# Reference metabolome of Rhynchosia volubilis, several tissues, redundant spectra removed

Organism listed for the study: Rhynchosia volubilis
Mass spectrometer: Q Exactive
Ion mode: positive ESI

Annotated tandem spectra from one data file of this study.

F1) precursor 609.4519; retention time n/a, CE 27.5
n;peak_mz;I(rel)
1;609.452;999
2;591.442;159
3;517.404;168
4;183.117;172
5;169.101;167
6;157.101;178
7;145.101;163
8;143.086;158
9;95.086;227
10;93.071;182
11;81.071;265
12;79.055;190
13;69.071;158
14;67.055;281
Composition C39H61O5+; not identified further.
Assigned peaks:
  67.055 C5H7+
  69.071 C5H9+
  79.055 C6H7+
  81.071 C6H9+
  93.071 C7H9+
  95.086 C7H11+
  143.086 C11H11+
  145.101 C11H13+
  157.101 C12H13+
  169.101 C13H13+
  183.117 C14H15+
  517.404 C36H53O2+
  591.442 C39H59O4+
  609.452 C39H61O5+ (precursor)

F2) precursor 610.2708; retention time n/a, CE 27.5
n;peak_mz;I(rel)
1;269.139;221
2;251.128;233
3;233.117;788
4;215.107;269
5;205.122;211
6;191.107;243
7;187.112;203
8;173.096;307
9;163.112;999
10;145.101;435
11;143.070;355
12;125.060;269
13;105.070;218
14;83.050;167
C26H44NO15+; most likely C26H40O15 as [M+NH4]+. No structure assigned.
Assigned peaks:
  83.050 C5H7O+
  105.070 C8H9+
  125.060 C7H9O2+
  143.070 C7H11O3+
  145.101 C11H13+
  163.112 C11H15O+
  173.096 C12H13O+
  187.112 C13H15O+
  191.107 C12H15O2+
  205.122 C13H17O2+
  215.107 C14H15O2+
  233.117 C14H17O3+
  251.128 C14H19O4+
  269.139 C14H21O5+

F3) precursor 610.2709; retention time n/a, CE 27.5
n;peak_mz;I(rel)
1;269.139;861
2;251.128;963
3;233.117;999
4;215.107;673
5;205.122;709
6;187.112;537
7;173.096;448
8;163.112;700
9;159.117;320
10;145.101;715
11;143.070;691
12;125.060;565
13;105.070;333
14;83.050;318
C26H44NO15+; most likely C26H40O15 as [M+NH4]+. No structure assigned.
Assigned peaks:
  83.050 C5H7O+
  105.070 C8H9+
  125.060 C7H9O2+
  143.070 C7H11O3+
  145.101 C11H13+
  159.117 C12H15+
  163.112 C11H15O+
  173.096 C12H13O+
  187.112 C13H15O+
  205.122 C13H17O2+
  215.107 C14H15O2+
  233.117 C14H17O3+
  251.128 C14H19O4+
  269.139 C14H21O5+

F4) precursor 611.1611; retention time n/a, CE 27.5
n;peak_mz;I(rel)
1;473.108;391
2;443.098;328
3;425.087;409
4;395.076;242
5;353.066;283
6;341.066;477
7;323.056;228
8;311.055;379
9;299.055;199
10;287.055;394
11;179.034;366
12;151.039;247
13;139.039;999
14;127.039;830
Composition C27H31O16+; not identified further.
Assigned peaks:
  127.039 C6H7O3+
  139.039 C7H7O3+
  151.039 C8H7O3+
  179.034 C9H7O4+
  287.055 C15H11O6+
  299.055 C16H11O6+
  311.055 C17H11O6+
  323.056 C18H11O6+
  341.066 C18H13O7+
  353.066 C19H13O7+
  443.098 C22H19O10+
  473.108 C23H21O11+

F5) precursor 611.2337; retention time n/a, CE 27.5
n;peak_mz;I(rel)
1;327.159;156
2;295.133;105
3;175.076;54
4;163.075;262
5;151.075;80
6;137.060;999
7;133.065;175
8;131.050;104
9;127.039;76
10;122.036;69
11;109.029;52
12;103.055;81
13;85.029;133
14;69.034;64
C29H39O14+; most likely C29H38O14 as [M+H]+. No structure assigned.
Assigned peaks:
  69.034 C4H5O+
  85.029 C4H5O2+
  103.055 C8H7+
  109.029 C6H5O2+
  127.039 C6H7O3+
  131.050 C9H7O+
  133.065 C9H9O+
  137.060 C8H9O2+
  151.075 C9H11O2+
  163.075 C10H11O2+
  175.076 C11H11O2+
  295.133 C19H19O3+
  327.159 C20H23O4+

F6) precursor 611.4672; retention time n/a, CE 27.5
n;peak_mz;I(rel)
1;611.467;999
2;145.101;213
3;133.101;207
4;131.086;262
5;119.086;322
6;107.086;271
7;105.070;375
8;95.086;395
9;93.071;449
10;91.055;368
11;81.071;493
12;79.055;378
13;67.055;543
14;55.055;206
Composition C39H63O5+; not identified further.
Assigned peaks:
  55.055 C4H7+
  67.055 C5H7+
  79.055 C6H7+
  81.071 C6H9+
  91.055 C7H7+
  93.071 C7H9+
  95.086 C7H11+
  105.070 C8H9+
  107.086 C8H11+
  119.086 C9H11+
  131.086 C10H11+
  133.101 C10H13+
  145.101 C11H13+
  611.467 C39H63O5+ (precursor)

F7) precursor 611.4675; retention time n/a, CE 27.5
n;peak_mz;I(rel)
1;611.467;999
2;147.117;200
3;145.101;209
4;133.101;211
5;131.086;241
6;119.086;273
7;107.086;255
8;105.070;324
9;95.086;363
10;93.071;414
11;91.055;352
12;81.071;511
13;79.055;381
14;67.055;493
Composition C39H63O5+; not identified further.
Assigned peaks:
  67.055 C5H7+
  79.055 C6H7+
  81.071 C6H9+
  91.055 C7H7+
  93.071 C7H9+
  95.086 C7H11+
  105.070 C8H9+
  107.086 C8H11+
  119.086 C9H11+
  131.086 C10H11+
  133.101 C10H13+
  145.101 C11H13+
  147.117 C11H15+
  611.467 C39H63O5+ (precursor)

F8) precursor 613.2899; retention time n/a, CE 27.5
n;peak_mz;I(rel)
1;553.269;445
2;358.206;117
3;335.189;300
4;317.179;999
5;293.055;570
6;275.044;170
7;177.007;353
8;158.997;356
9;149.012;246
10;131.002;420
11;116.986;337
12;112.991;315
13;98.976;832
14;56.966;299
Not annotated.

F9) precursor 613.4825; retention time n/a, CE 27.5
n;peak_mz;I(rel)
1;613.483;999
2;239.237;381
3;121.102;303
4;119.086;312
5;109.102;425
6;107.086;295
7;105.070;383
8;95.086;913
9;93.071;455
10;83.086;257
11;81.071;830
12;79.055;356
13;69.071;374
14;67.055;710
C39H65O5+; most likely C39H64O5 as [M+H]+. No structure assigned.
Assigned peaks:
  67.055 C5H7+
  69.071 C5H9+
  79.055 C6H7+
  81.071 C6H9+
  83.086 C6H11+
  93.071 C7H9+
  95.086 C7H11+
  105.070 C8H9+
  107.086 C8H11+
  109.102 C8H13+
  119.086 C9H11+
  121.102 C9H13+
  239.237 C16H31O+
  613.483 C39H65O5+ (precursor)

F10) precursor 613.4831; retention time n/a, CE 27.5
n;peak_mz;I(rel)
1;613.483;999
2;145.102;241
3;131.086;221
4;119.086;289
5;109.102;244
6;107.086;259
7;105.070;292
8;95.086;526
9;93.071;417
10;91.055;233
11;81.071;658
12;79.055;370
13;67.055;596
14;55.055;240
C39H65O5+; most likely C39H64O5 as [M+H]+. No structure assigned. Likely class: Glycerolipids.
Assigned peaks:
  55.055 C4H7+
  67.055 C5H7+
  79.055 C6H7+
  81.071 C6H9+
  91.055 C7H7+
  93.071 C7H9+
  95.086 C7H11+
  105.070 C8H9+
  107.086 C8H11+
  109.102 C8H13+
  119.086 C9H11+
  131.086 C10H11+
  145.102 C11H13+
  613.483 C39H65O5+ (precursor)

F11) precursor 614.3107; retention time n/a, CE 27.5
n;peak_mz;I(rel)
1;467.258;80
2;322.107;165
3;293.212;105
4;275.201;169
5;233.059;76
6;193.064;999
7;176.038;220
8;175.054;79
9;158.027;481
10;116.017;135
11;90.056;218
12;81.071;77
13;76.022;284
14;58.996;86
Not annotated.

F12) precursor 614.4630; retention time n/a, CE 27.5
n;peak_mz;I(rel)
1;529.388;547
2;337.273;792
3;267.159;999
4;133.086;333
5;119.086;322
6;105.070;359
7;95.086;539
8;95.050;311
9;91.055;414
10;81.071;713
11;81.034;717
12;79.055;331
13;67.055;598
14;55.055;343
C34H64NO8+; most likely C34H60O8 as [M+NH4]+. No structure assigned.
Assigned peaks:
  55.055 C4H7+
  67.055 C5H7+
  79.055 C6H7+
  81.034 C5H5O+
  81.071 C6H9+
  91.055 C7H7+
  95.050 C6H7O+
  95.086 C7H11+
  105.070 C8H9+
  119.086 C9H11+
  267.159 C15H23O4+
  337.273 C21H37O3+

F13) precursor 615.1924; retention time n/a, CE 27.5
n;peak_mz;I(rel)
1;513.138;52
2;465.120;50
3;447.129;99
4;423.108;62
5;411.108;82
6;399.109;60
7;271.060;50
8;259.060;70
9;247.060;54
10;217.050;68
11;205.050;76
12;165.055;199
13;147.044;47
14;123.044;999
C27H35O16+; most likely C27H34O16 as [M+H]+. No structure assigned.
Chance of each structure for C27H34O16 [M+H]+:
  0.13 O=C(CCc1ccc(O)c(O)c1)c1c(O)c(C2OC(CO)C(O)C(O)C2O)c(O)c(C2OC(CO)C(O)C(O)C2O)c1O (in silico)
  0.10 OCC1OC(c2c(O)c3c(c(C4OC(CO)C(O)C(O)C4O)c2O)OC(c2ccc(O)c(O)c2)C(O)C3)C(O)C(O)C1O
  0.77 not listed
Assigned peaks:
  123.044 C7H7O2+
  147.044 C9H7O2+
  165.055 C9H9O3+
  205.050 C11H9O4+
  217.050 C12H9O4+
  247.060 C13H11O5+
  259.060 C14H11O5+
  271.060 C15H11O5+
  447.129 C22H23O10+
  465.120 C25H21O9+

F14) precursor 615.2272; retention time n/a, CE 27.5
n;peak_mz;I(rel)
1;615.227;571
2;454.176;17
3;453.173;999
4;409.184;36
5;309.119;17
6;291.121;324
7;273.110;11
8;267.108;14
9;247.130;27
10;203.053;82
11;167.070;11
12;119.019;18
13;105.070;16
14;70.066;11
C26H40NaO15+; most likely C26H40O15 as [M+Na]+. No structure assigned.
Assigned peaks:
  203.053 C6H12NaO6+
  291.121 C14H20NaO5+
  453.173 C20H30NaO10+
  615.227 C26H40NaO15+ (precursor)

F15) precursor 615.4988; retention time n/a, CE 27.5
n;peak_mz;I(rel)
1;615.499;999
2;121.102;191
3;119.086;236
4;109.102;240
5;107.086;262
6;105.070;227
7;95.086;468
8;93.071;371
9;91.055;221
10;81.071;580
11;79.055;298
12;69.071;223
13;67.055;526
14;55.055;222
C39H67O5+; most likely C39H66O5 as [M+H]+. No structure assigned. Likely class: Glycerolipids.
Assigned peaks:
  55.055 C4H7+
  67.055 C5H7+
  69.071 C5H9+
  79.055 C6H7+
  81.071 C6H9+
  91.055 C7H7+
  93.071 C7H9+
  95.086 C7H11+
  105.070 C8H9+
  107.086 C8H11+
  109.102 C8H13+
  119.086 C9H11+
  121.102 C9H13+
  615.499 C39H67O5+ (precursor)

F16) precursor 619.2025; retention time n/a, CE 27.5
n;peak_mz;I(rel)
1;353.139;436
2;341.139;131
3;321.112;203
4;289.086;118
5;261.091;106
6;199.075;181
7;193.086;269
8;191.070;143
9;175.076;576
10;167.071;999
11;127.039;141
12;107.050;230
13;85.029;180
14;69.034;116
Composition C30H35O14+; not identified further.
Assigned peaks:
  69.034 C4H5O+
  85.029 C4H5O2+
  107.050 C7H7O+
  127.039 C6H7O3+
  167.071 C9H11O3+
  175.076 C11H11O2+
  191.070 C11H11O3+
  193.086 C11H13O3+
  199.075 C13H11O2+
  261.091 C18H13O2+
  289.086 C19H13O3+
  321.112 C20H17O4+
  341.139 C20H21O5+
  353.139 C21H21O5+

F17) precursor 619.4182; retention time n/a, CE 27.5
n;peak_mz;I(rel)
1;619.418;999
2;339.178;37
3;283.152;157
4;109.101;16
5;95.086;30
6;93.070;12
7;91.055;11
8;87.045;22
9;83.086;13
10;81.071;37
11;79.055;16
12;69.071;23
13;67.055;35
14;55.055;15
C34H60NaO8+; most likely C34H60O8 as [M+Na]+. No structure assigned.
Assigned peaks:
  55.055 C4H7+
  67.055 C5H7+
  69.071 C5H9+
  79.055 C6H7+
  81.071 C6H9+
  83.086 C6H11+
  87.045 C4H7O2+
  91.055 C7H7+
  93.070 C7H9+
  95.086 C7H11+
  109.101 C8H13+
  283.152 C13H24NaO5+
  339.178 C16H28NaO6+
  619.418 C34H60NaO8+ (precursor)

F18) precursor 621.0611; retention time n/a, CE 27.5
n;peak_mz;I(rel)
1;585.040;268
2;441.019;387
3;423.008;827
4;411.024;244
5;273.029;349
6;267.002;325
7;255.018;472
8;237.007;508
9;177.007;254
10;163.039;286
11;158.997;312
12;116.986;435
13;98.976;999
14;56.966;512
No confident match or formula.

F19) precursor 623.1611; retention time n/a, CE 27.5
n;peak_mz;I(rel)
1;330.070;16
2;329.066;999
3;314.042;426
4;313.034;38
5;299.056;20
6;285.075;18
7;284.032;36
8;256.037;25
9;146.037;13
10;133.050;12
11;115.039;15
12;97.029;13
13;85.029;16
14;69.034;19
Composition C28H31O16+; not identified further.
Assigned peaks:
  314.042 C16H10O7+•
  329.066 C17H13O7+

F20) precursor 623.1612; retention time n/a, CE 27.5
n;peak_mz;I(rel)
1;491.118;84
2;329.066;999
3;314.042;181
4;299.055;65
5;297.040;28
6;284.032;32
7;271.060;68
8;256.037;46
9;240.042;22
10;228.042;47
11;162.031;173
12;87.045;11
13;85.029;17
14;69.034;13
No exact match. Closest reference: Kakkalide, COc1ccc(-c2coc3cc(OC4OC(COC5OCC(O)C(O)C5O)C(O)C(O)C4O)c(OC)c(O)c3c2=O)cc1 ([M+H]+ 609.1814), shifted by +13.9793 (+O -H2). So [M+H]+ of C28H30O16. The formula is firmer than the structure.
Assigned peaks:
  271.060 C15H11O5+
  299.055 C16H11O6+
  314.042 C16H10O7+•
  329.066 C17H13O7+
  491.118 C23H23O12+

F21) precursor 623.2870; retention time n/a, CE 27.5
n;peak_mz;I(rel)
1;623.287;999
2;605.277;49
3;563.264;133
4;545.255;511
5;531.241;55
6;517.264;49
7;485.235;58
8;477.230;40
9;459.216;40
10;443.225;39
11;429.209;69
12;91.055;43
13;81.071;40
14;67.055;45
C36H39N4O6+; most likely C36H38N4O6 as [M+H]+. No structure assigned. Likely class: Tetrapyrroles and derivatives.
Chance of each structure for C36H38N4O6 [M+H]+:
  0.10 C=Cc1c(C)c2cc3nc(cc4nc(cc5[nH]c(cc1[nH]2)c(C)c5CCC(=O)O)C(CCC(=O)O)=C4C)C(C)=C3C(C)OC(C)=O
  0.05 C=Cc1c(C)c2cc3nc(cc4nc(cc5[nH]c(cc1[nH]2)c(C)c5C(C)OC(C)=O)C(C)=C4CCC(=O)O)C(CCC(=O)O)=C3C
  0.85 not listed
Assigned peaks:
  67.055 C5H7+
  81.071 C6H9+
  91.055 C7H7+
  429.209 C29H25N4+
  459.216 C29H31O5+
  477.230 C30H29N4O2+
  485.235 C32H29N4O+
  545.255 C34H33N4O3+
  605.277 C36H37N4O5+
  623.287 C36H39N4O6+ (precursor)

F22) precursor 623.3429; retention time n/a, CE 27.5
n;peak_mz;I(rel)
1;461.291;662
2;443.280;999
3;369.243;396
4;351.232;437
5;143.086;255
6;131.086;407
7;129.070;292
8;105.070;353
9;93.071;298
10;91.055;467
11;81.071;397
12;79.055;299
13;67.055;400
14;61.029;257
Composition C33H51O11+; not identified further.
Assigned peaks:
  61.029 C2H5O2+
  67.055 C5H7+
  79.055 C6H7+
  81.071 C6H9+
  91.055 C7H7+
  93.071 C7H9+
  105.070 C8H9+
  129.070 C10H9+
  131.086 C10H11+
  143.086 C11H11+
  351.232 C24H31O2+
  369.243 C24H33O3+
  443.280 C27H39O5+
  461.291 C27H41O6+

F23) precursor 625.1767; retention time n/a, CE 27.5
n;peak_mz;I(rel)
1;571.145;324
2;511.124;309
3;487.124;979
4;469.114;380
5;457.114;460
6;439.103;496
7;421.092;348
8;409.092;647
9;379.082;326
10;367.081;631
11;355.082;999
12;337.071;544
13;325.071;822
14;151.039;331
Composition C28H33O16+; not identified further.
Assigned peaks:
  151.039 C8H7O3+
  325.071 C18H13O6+
  337.071 C19H13O6+
  355.082 C19H15O7+
  367.081 C20H15O7+
  457.114 C23H21O10+
  487.124 C24H23O11+
  511.124 C26H23O11+
  571.145 C28H27O13+

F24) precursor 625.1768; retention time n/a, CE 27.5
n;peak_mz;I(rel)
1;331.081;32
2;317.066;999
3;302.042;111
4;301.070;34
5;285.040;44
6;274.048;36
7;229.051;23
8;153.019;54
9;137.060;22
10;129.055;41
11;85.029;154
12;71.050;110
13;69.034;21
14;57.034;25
[M+H]+, C28H32O16, O1C(C)C(O)C(O)C(O)C1OC1C(Oc2c(-c3ccc(O)c(OC)c3)oc3cc(O)cc(O)c3c2=O)OC(CO)C(O)C1O, Isorhamnetin 3-O-neohesperidoside [level 2] Alternative with the same formula: COc1cc(-c2oc3cc(O)cc(O)c3c(=O)c2OCC2OC(OC3OC(C)C(O)C(O)C3O)C(O)C(O)C2O)ccc1O.
Assigned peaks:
  57.034 C3H5O+
  69.034 C4H5O+
  71.050 C4H7O+
  85.029 C4H5O2+
  129.055 C6H9O3+
  153.019 C7H5O4+
  229.051 C13H9O4+
  285.040 C15H9O6+
  302.042 C15H10O7+•
  317.066 C16H13O7+

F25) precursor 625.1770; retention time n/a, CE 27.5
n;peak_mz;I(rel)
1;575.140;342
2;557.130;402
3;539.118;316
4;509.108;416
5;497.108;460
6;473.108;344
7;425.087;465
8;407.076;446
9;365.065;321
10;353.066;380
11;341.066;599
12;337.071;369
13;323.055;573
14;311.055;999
Composition C28H33O16+; not identified further.
Assigned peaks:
  311.055 C17H11O6+
  323.055 C18H11O6+
  337.071 C19H13O6+
  341.066 C18H13O7+
  353.066 C19H13O7+
  473.108 C23H21O11+
  497.108 C25H21O11+
  509.108 C26H21O11+
  539.118 C27H23O12+
  557.130 C27H25O13+
  575.140 C27H27O14+

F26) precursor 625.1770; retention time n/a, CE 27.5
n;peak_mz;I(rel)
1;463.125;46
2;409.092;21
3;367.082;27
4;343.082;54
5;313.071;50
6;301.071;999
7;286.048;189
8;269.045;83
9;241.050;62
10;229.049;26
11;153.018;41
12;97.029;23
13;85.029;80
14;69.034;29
Level 3: related to the [M+H]+ ion of Limocitrin 3-O-sophoroside, COc1cc(-c2oc3c(OC)c(O)cc(O)c3c(=O)c2OC2OC(CO)C(O)C(O)C2OC2OC(CO)C(O)C(O)C2O)ccc1O, with -CH2O2 (-46.0055 Da). Formula C28H32O16, [M+H]+. The formula is firmer than the structure.
Assigned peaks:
  69.034 C4H5O+
  85.029 C4H5O2+
  97.029 C5H5O2+
  241.050 C14H9O4+
  269.045 C15H9O5+
  286.048 C15H10O6+•
  301.071 C16H13O6+
  463.125 C22H23O11+

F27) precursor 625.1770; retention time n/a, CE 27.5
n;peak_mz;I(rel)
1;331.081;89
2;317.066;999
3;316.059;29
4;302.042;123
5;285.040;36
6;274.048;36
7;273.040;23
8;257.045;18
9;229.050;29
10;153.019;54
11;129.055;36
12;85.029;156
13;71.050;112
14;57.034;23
Isorhamnetin 3-O-neohesperidoside, C28H32O16, [M+H]+, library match (level 2). SMILES COc1cc(-c2oc3cc(O)cc(O)c3c(=O)c2OC2OC(CO)C(O)C(O)C2OC2OC(C)C(O)C(O)C2O)ccc1O Could also be COc1cc(-c2oc3cc(O)cc(O)c3c(=O)c2OCC2OC(OC3OC(C)C(O)C(O)C3O)C(O)C(O)C2O)ccc1O.
Assigned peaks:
  57.034 C3H5O+
  71.050 C4H7O+
  85.029 C4H5O2+
  129.055 C6H9O3+
  153.019 C7H5O4+
  229.050 C13H9O4+
  257.045 C14H9O5+
  273.040 C14H9O6+
  285.040 C15H9O6+
  302.042 C15H10O7+•
  317.066 C16H13O7+

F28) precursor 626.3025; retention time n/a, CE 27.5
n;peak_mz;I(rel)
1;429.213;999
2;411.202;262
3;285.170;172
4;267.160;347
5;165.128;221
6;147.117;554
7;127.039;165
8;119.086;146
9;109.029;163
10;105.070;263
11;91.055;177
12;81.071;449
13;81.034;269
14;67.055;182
C27H48NO15+; most likely C27H44O15 as [M+NH4]+. No structure assigned.
Assigned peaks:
  67.055 C5H7+
  81.034 C5H5O+
  81.071 C6H9+
  91.055 C7H7+
  105.070 C8H9+
  109.029 C6H5O2+
  119.086 C9H11+
  127.039 C6H7O3+
  147.117 C11H15+
  165.128 C11H17O+
  267.160 C15H23O4+
  285.170 C15H25O5+
  429.213 C21H33O9+

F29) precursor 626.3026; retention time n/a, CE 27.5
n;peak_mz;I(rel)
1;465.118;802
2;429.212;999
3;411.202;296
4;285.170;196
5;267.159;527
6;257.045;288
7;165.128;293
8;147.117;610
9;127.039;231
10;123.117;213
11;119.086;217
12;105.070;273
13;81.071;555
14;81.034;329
C27H48NO15+; most likely C27H44O15 as [M+NH4]+. No structure assigned.
Assigned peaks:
  81.034 C5H5O+
  81.071 C6H9+
  105.070 C8H9+
  119.086 C9H11+
  123.117 C9H15+
  127.039 C6H7O3+
  147.117 C11H15+
  165.128 C11H17O+
  257.045 C14H9O5+
  267.159 C15H23O4+
  285.170 C15H25O5+
  429.212 C21H33O9+

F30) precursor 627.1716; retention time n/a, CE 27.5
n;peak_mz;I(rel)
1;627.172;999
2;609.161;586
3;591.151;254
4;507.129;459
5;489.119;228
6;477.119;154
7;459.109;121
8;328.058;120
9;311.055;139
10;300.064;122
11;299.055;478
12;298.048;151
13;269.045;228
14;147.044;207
C31H31O14+; most likely C31H30O14 as [M+H]+. No structure assigned.
Assigned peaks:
  147.044 C9H7O2+
  269.045 C15H9O5+
  298.048 C16H10O6+•
  299.055 C16H11O6+
  300.064 C16H12O6+•
  311.055 C17H11O6+
  328.058 C17H12O7+•
  459.109 C26H19O8+
  477.119 C26H21O9+
  489.119 C27H21O9+
  507.129 C27H23O10+
  591.151 C31H27O12+
  609.161 C31H29O13+
  627.172 C31H31O14+ (precursor)

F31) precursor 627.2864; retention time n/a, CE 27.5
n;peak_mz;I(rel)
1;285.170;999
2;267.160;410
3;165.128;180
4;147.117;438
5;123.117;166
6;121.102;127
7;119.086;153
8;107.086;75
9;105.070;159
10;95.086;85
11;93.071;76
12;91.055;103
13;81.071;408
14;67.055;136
Composition C27H47O16+; not identified further.
Assigned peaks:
  67.055 C5H7+
  81.071 C6H9+
  91.055 C7H7+
  93.071 C7H9+
  95.086 C7H11+
  105.070 C8H9+
  107.086 C8H11+
  119.086 C9H11+
  121.102 C9H13+
  123.117 C9H15+
  147.117 C11H15+
  165.128 C11H17O+
  267.160 C15H23O4+
  285.170 C15H25O5+

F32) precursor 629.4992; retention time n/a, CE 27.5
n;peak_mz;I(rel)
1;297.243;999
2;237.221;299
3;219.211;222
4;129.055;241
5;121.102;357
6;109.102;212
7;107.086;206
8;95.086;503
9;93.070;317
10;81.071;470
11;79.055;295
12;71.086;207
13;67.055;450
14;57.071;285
Composition C36H69O8+; not identified further.
Assigned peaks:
  57.071 C4H9+
  67.055 C5H7+
  71.086 C5H11+
  79.055 C6H7+
  81.071 C6H9+
  93.070 C7H9+
  95.086 C7H11+
  107.086 C8H11+
  109.102 C8H13+
  121.102 C9H13+
  129.055 C6H9O3+
  219.211 C16H27+
  237.221 C16H29O+
  297.243 C18H33O3+

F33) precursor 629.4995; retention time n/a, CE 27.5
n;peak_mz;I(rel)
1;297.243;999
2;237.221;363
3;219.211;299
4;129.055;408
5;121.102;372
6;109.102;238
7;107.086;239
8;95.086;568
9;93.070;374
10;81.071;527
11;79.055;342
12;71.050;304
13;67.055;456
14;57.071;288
Composition C36H69O8+; not identified further. Likely class: Fatty Acyls.
Assigned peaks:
  57.071 C4H9+
  67.055 C5H7+
  71.050 C4H7O+
  79.055 C6H7+
  81.071 C6H9+
  93.070 C7H9+
  95.086 C7H11+
  107.086 C8H11+
  109.102 C8H13+
  121.102 C9H13+
  129.055 C6H9O3+
  219.211 C16H27+
  237.221 C16H29O+
  297.243 C18H33O3+
